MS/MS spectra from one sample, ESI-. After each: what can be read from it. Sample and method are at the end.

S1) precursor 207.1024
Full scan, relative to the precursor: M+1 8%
{[78.9587, 11] [79.9573, 6] [80.8782, 7] [85.0656, 16] [C5H9O-] [91.0185, 7] [93.0344, 100] [C6H5O-] [126.9292, 8] [137.0242, 86] [C7H5O3- (C5H10 lost)] [143.0508, 10] [C10H7O- (C2H8O2 lost)] [197.8941, 15] [207.1021, 68] [precursor]}
Call: Likely formula C12H16O3 ([M-H]-, ion C12H15O3-). Likely class: Benzene and substituted derivatives. Estimated probability 1.00. It comes off at 1411 s. CE 40.
Candidates for C12H16O3 [M-H]-, with the chance of each: Isoamyl salicylate, CC(C)CCOC(=O)c1ccccc1O, p=0.36; Amyl salicylate, CCCCCOC(=O)c1ccccc1O, p=0.21; 2-methylbutyl 2-hydroxybenzoate, CCC(C)COC(=O)c1ccccc1O, p=0.04; something else, p=0.39

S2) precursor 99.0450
{[55.0184, 14] [C3H3O- (C2H4O lost)] [57.0342, 100] [C3H5O- (C2H2O lost)] [65.0839, 11] [80.9630, 33] [99.0452, 92] [precursor]}
Call: Likely formula C5H8O2 ([M-H]-, ion C5H7O2-). Estimated probability 0.97. It comes off at 1411 s. CE 40.
Candidates for C5H8O2 [M-H]-, with the chance of each: penta-1,4-diene-2,4-diol, C=C(O)CC(=C)O, p=0.30; something else, p=0.70

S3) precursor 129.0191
{[57.0342, 100] [C3H5O- (C2O3 lost)] [58.9934, 69] [59.0136, 92] [C2H3O2- (C3H2O2 lost)] [83.0137, 91] [C4H3O2- (CH2O2 lost)] [85.0293, 92] [C4H5O2- (CO2 lost)] [85.0654, 81] [111.0449, 68]}
Call: The ion is C5H5O4-. Estimated probability 1.00. It comes off at 1412 s. CE 40.

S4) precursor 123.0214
{[57.8958, 4] [62.9637, 7] [67.0863, 4] [77.9945, 4] [78.9589, 100] [O3P- (C3H8 lost)] [81.0458, 6] [82.0295, 11] [95.0136, 6] [108.0213, 8] [123.0215, 71] [precursor]}
Call: Likely formula C3H9O3P ([M-H]-, ion C3H8O3P-). Likely class: Organic phosphonic acids and derivatives. Estimated probability 0.97. It comes off at 1414 s. CE 40.
Candidates for C3H9O3P [M-H]-, with the chance of each: propylphosphonic acid, CCCP(=O)(O)O, p=0.28; propan-2-ylphosphonic acid, CC(C)P(=O)(O)O, p=0.09; something else, p=0.63

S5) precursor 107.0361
{[65.0143, 69] [C3HN2- (CH2N2 lost)] [66.0850, 10] [90.9232, 21] [99.9257, 13] [107.0370, 100] [precursor]}
Call: The ion is C4H3N4-. May be an in-source fragment. Estimated probability 1.00. It comes off at 1414 s. CE 40.

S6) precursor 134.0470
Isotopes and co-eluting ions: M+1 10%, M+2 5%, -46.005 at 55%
{[80.9650, 3] [90.9232, 3] [92.0253, 7] [C4H2N3- (CH2N2 lost)] [93.0345, 2] [107.0362, 19] [C4H3N4- (HCN lost)] [134.0471, 100] [precursor]}
Call: The ion is C5H4N5-. Estimated probability 1.00. It comes off at 1415 s. CE 40.

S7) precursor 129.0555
{[57.0344, 41] [C3H5O- (C3H4O2 lost)] [59.0136, 76] [C2H3O2- (C4H6O lost)] [83.0139, 63] [C4H3O2- (C2H6O lost)] [85.0293, 100] [C4H5O2- (C2H4O lost)] [85.0658, 77] [C5H9O- (CO2 lost)] [97.0530, 42] [112.8440, 44] [129.0555, 98] [precursor]}
Call: The ion is C6H9O3-. Estimated probability 1.00. It comes off at 1416 s. CE 40.

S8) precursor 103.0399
{[57.0342, 100] [C3H5O- (CH2O2 lost)] [59.0135, 32] [C2H3O2- (C2H4O lost)] [59.0248, 27] [94.9474, 26] [103.0400, 51] [precursor]}
Call: The ion is C4H7O3-. Estimated probability 1.00. It comes off at 1417 s. CE 40.

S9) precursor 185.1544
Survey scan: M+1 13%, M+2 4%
{[94.9752, 2] [97.0658, 2] [C6H9O- (C5H12O lost)] [135.9456, 2] [139.9315, 3] [141.0673, 2] [141.0918, 9] [C8H13O2- (C3H8 lost)] [149.0980, 2] [185.1545, 100] [precursor]}
Call: Likely formula C11H22O2 ([M-H]-, ion C11H21O2-). Estimated probability 0.98. It comes off at 1418 s. CE 40.
Candidates for C11H22O2 [M-H]-, with the chance of each: Undecanoic acid, CCCCCCCCCCC(=O)O, p=0.23; something else, p=0.77

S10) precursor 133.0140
{[71.0136, 60] [C3H3O2- (CH2O3 lost)] [72.9930, 13] [C2HO3- (C2H4O2 lost)] [73.0296, 13] [75.0452, 14] [106.0409, 15] [107.0360, 26] [115.0035, 100] [C4H3O4- (H2O lost)] [130.0817, 11] [133.0145, 32] [precursor]}
Call: The ion is C4H5O5-. Estimated probability 1.00. It comes off at 1419 s. CE 40.

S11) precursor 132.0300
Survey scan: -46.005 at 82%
{[67.0300, 19] [71.0137, 12] [C3H3O2- (CH3NO2 lost)] [81.0464, 12] [88.0405, 100] [C3H6NO2- (CO2 lost)] [91.0299, 33] [115.0033, 38] [C4H3O4- (NH3 lost)] [132.0300, 46] [precursor]}
Call: The ion is C4H6NO4-. Likely class: Carboxylic acids and derivatives. Estimated probability 1.00. It comes off at 1420 s. CE 40.

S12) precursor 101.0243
{[56.9956, 50] [57.0343, 92] [C3H5O- (CO2 lost)] [80.9664, 38] [101.0242, 100] [precursor]}
Call: The ion is C4H5O3-. Estimated probability 1.00. It comes off at 1420 s. CE 40.

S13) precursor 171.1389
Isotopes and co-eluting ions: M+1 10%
{[53.0096, 1] [59.0135, 1] [C2H3O2-] [96.9599, 6] [127.0765, 7] [C7H11O2- (C3H8 lost)] [127.1130, 2] [C8H15O- (C2H4O lost)] [153.0919, 1] [171.1390, 100] [precursor]}
Call: Likely formula C10H20O2 ([M-H]-, ion C10H19O2-). Estimated probability 0.99. It comes off at 1421 s. CE 40.

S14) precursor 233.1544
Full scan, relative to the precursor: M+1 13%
{[83.0499, 3] [C5H7O-] [97.0661, 2] [C6H9O-] [161.0607, 2] [C10H9O2- (C5H12 lost)] [188.8541, 2] [222.2045, 2] [233.1546, 100] [precursor]}
Call: The ion is C15H21O2-. Estimated probability 0.99. It comes off at 1422 s. CE 40.

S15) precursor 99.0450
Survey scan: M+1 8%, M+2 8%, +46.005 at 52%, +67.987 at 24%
{[51.9885, 16] [55.0185, 15] [C3H3O- (C2H4O lost)] [57.0343, 100] [C3H5O- (C2H2O lost)] [78.9588, 16] [80.9631, 30] [99.0450, 94] [precursor]}
Call: Likely formula C5H8O2 ([M-H]-, ion C5H7O2-). Estimated probability 0.96. It comes off at 1422 s. CE 40.
Candidates for C5H8O2 [M-H]-, with the chance of each: penta-1,4-diene-2,4-diol, C=C(O)CC(=C)O, p=0.30; something else, p=0.70

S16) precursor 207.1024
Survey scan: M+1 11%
{[78.9588, 10] [79.9572, 7] [85.0656, 12] [C5H9O-] [91.0186, 7] [93.0345, 93] [C6H5O-] [126.9288, 9] [137.0243, 100] [C7H5O3- (C5H10 lost)] [143.0503, 12] [C10H7O- (C2H8O2 lost)] [197.8947, 10] [207.1024, 66] [precursor]}
Call: Likely formula C12H16O3 ([M-H]-, ion C12H15O3-). Likely class: Benzene and substituted derivatives. Estimated probability 1.00. It comes off at 1422 s. CE 40.
Candidates for C12H16O3 [M-H]-, with the chance of each: Isoamyl salicylate, CC(C)CCOC(=O)c1ccccc1O, p=0.36; Amyl salicylate, CCCCCOC(=O)c1ccccc1O, p=0.21; 2-methylbutyl 2-hydroxybenzoate, CCC(C)COC(=O)c1ccccc1O, p=0.04; something else, p=0.39

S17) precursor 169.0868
{[50.0750, 3] [57.0344, 4] [66.0347, 7] [68.0504, 4] [71.0139, 3] [106.0439, 4] [125.0969, 100] [C8H13O- (CO2 lost)]}
Call: Likely formula C9H14O3 ([M-H]-, ion C9H13O3-). Estimated probability 0.97. It comes off at 1424 s. CE 40.
Candidates for C9H14O3 [M-H]-, with the chance of each: CC(=O)C1CC(C(=O)O)C1(C)C, p=0.07; 2,2-dimethyl-4-oxocyclohexane-1-carboxylic acid, CC1(C)CC(=O)CCC1C(=O)O, p=0.07; 3,3-dimethyl-4-oxocyclohexane-1-carboxylic acid, CC1(C)CC(C(=O)O)CCC1=O, p=0.05; 2,2-dimethyl-5-oxocyclohexane-1-carboxylic acid, CC1(C)CCC(=O)CC1C(=O)O, p=0.04; 1-methyl-2-oxabicyclo[2.2.2]octane-3-carboxylic acid, CC12CCC(CC1)C(C(=O)O)O2, p=0.03; something else, p=0.74

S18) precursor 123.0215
{[62.9639, 8] [78.9590, 100] [O3P- (C3H8 lost)] [79.9664, 4] [80.9744, 5] [H2O3P- (C3H6 lost)] [82.0295, 7] [89.0684, 3] [95.0135, 4] [108.0214, 4] [123.0215, 84] [precursor]}
Call: Likely formula C3H9O3P ([M-H]-, ion C3H8O3P-). Likely class: Organic phosphonic acids and derivatives. Estimated probability 0.97. It comes off at 1425 s. CE 40.
Candidates for C3H9O3P [M-H]-, with the chance of each: propylphosphonic acid, CCCP(=O)(O)O, p=0.28; propan-2-ylphosphonic acid, CC(C)P(=O)(O)O, p=0.09; something else, p=0.63

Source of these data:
Instrument: Thermo Q Exactive HF-X Orbitrap
Study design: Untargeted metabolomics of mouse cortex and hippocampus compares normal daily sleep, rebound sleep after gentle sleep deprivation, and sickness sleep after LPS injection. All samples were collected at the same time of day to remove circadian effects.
Method: data-dependent MS/MS, negative mode
Run type: pooled QC
Sample: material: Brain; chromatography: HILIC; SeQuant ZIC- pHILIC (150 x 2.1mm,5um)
Title: Balancing brain metabolic states during sickness and recovery sleep
